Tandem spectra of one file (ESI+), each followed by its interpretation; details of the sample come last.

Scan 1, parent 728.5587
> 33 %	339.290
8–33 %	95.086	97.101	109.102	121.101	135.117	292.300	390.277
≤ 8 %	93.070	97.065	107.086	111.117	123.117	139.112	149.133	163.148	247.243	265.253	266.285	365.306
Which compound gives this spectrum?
Likely formula C41H78NO7P ([M+H]+, ion C41H79NO7P+). Likely class: Glycerophospholipids. tR 57.5 min.

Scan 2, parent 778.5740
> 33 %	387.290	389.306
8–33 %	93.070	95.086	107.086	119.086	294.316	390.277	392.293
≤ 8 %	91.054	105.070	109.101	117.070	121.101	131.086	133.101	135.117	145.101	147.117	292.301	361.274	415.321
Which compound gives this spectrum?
Composition C45H81NO7P+; not identified further. Likely class: Glycerophospholipids. tR 57.8 min.

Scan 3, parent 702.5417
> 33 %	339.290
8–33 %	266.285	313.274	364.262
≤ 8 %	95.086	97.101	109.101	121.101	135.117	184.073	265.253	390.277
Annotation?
Likely formula C39H76NO7P ([M+H]+, ion C39H77NO7P+). Likely class: Glycerophospholipids. tR 58.2 min.

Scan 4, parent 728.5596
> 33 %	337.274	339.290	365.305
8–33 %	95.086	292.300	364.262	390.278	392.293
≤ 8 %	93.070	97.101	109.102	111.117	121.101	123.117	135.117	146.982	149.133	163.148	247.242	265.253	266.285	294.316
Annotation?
Likely formula C41H78NO7P ([M+H]+, ion C41H79NO7P+). Likely class: Glycerophospholipids. tR 58.5 min.

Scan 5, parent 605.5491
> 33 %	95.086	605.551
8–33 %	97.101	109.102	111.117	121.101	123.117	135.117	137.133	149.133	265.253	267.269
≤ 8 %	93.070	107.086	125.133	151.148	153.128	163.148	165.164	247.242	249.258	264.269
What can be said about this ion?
Likely formula C39H74O5 ([M+H-H2O]+, ion C39H73O4+). Likely class: Glycerolipids. tR 58.8 min.

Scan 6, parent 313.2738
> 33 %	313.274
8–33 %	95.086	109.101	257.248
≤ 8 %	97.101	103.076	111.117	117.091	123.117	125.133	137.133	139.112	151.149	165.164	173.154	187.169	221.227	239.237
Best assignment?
Composition C19H37O3+; not identified further. Likely class: Glycerolipids. tR 59.9 min.

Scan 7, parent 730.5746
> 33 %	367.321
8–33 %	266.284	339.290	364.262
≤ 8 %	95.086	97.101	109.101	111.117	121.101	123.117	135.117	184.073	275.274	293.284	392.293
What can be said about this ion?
Composition C41H81NO7P+; not identified further. Likely class: Glycerophospholipids. tR 59.9 min.

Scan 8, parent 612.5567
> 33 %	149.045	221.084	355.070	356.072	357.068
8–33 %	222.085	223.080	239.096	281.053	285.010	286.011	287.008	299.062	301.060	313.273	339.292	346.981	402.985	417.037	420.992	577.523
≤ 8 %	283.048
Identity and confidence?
Formula only (level 4): ion C37H74NO5+; adduct uncertain. tR 60.1 min.

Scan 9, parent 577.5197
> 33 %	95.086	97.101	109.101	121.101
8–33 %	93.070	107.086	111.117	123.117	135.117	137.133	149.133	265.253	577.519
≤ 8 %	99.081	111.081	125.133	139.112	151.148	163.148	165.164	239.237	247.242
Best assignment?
Composition C37H69O4+; not identified further. Likely class: Glycerolipids. tR 60.1 min.

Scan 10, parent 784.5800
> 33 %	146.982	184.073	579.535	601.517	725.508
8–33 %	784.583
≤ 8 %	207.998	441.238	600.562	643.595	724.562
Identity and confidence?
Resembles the [M+Na]+ spectrum of PC 34:1 (m/z 782.5670); the precursor differs by +H2. 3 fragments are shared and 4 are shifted. Likely C42H84NO8P, observed as [M+Na]+. The scaffold is a hypothesis. tR 60.3 min.

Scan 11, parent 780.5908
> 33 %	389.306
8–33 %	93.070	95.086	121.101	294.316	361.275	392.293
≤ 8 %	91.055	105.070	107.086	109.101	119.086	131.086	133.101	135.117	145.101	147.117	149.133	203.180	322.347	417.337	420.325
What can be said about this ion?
Composition C45H83NO7P+; not identified further. Likely class: Glycerophospholipids. tR 60.4 min.

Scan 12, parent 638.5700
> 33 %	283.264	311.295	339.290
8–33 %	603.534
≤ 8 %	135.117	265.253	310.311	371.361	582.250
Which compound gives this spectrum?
Head-group and chain ions give diacylglycerol: DG 18:1_18:1, C39H72O5, [M+NH4]+. tR 60.4 min.

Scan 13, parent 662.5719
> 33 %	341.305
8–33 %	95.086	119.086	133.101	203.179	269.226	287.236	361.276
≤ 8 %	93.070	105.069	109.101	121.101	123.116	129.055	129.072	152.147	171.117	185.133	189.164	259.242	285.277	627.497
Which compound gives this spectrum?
Likely formula C41H72O5 ([M+NH4]+, ion C41H76NO5+). Likely class: Glycerolipids. tR 60.5 min.

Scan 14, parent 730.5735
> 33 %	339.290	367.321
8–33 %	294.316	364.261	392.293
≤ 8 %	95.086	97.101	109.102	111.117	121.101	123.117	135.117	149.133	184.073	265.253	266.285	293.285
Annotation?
Composition C41H81NO7P+; not identified further. Likely class: Glycerophospholipids. tR 61.1 min.

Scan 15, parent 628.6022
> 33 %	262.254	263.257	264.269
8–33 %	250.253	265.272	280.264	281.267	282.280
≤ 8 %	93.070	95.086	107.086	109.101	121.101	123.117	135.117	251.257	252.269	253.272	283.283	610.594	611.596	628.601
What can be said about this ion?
Cer 42:3;O2, C42H79NO3, [M+H-H2O]+; ceramide by its class-specific fragments. Sum composition; the individual chains are not resolved. tR 61.2 min.

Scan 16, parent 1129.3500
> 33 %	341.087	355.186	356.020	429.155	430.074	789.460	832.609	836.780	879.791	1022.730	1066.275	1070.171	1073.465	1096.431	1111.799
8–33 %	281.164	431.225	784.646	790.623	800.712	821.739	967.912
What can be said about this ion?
No annotation. tR 61.5 min.

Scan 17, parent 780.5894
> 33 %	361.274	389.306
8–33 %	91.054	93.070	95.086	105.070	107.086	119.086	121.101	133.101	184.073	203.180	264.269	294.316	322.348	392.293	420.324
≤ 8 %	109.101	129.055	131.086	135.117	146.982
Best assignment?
Composition C45H83NO7P+; not identified further. Likely class: Glycerophospholipids. tR 61.5 min.

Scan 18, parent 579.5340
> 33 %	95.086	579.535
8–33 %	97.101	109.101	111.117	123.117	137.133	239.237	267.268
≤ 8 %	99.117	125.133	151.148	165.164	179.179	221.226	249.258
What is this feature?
Composition C37H71O4+; not identified further. Likely class: Glycerolipids. tR 62.5 min.

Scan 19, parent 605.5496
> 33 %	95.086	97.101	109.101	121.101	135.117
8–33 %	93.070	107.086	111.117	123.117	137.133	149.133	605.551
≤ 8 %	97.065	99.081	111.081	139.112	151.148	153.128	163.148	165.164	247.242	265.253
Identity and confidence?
Likely formula C39H74O5 ([M+H-H2O]+, ion C39H73O4+). Likely class: Glycerolipids. tR 62.7 min.

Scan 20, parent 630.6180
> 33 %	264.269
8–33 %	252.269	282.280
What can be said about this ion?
Head-group and chain ions give ceramide: Cer 18:1;O2/24:1, C42H81NO3, [M+H-H2O]+. tR 63.0 min.

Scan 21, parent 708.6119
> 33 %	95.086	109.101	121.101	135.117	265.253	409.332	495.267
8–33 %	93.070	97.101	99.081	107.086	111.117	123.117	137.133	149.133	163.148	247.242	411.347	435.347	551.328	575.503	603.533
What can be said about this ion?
Likely formula C43H78O6 ([M+NH4]+, ion C43H82NO6+). Likely class: Glycerolipids. tR 64.4 min.

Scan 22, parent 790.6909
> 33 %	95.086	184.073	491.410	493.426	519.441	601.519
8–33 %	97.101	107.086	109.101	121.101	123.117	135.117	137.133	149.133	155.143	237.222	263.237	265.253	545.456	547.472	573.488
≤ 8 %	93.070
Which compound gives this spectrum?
[M+NH4]+ of TG 46:3, C49H88O6 (rule-based lipid annotation). tR 67.3 min.

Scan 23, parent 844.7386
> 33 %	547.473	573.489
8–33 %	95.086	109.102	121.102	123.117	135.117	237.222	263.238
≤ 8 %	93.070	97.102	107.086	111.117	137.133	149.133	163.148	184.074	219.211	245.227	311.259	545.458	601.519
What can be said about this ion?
Lipid: TG 50:4 (C53H94O6, [M+NH4]+). tR 68.4 min.

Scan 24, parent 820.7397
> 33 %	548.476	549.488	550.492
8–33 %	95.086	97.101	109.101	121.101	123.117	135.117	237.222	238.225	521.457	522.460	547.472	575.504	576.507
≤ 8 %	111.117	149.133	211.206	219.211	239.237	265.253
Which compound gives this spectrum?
triacylglycerol; TG 48:2; C51H94O6; [M+NH4]+. Sum composition; the individual chains are not resolved. tR 69.1 min.

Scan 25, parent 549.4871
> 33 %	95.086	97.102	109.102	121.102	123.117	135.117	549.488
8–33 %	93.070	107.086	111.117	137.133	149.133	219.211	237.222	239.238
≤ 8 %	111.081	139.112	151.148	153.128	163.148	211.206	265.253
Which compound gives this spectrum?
Composition C35H65O4+; not identified further. Likely class: Glycerolipids. tR 69.3 min.

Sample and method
Sample origin: Mus musculus
Instrument: LTQ Orbitrap Velos
Study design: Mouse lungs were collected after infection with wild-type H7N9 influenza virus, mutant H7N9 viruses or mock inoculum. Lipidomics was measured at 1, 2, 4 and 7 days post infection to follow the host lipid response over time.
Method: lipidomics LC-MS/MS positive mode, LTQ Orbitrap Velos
Material: lung
Time: 2 days
Treatment: mock infection (PBS)
Study: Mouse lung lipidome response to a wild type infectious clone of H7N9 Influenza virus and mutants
